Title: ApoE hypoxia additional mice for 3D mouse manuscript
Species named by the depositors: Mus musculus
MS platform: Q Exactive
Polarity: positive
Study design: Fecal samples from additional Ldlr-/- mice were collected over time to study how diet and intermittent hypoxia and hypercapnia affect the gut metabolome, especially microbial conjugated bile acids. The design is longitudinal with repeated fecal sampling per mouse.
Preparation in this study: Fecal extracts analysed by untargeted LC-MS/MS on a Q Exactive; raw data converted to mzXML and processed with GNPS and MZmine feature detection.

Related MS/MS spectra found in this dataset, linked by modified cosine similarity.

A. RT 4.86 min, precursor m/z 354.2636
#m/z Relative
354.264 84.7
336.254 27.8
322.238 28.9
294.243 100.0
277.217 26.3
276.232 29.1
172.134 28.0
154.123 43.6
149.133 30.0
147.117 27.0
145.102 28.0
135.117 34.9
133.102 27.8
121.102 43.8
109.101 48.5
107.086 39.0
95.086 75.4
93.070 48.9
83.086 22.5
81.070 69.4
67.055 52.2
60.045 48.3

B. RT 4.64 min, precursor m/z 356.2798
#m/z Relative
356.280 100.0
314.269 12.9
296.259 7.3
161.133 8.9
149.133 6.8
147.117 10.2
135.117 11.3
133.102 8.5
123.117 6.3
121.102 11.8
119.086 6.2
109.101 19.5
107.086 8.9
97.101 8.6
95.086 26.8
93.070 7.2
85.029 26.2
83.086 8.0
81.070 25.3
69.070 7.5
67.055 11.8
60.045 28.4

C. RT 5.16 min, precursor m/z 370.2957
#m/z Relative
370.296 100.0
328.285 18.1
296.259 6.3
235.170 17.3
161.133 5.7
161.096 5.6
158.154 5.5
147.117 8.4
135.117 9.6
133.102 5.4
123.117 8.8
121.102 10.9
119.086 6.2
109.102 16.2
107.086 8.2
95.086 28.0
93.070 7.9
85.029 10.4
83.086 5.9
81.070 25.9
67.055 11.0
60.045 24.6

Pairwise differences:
C - B: 14.016 (+CH2)
B - A: 2.016 (+H2)

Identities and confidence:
B: acylcarnitine; CAR 13:1; C20H37NO4; [M+H]+.
C: Best ion formula, uncertain: C21H40NO4+.
A: Composition C20H36NO4+; not identified further.
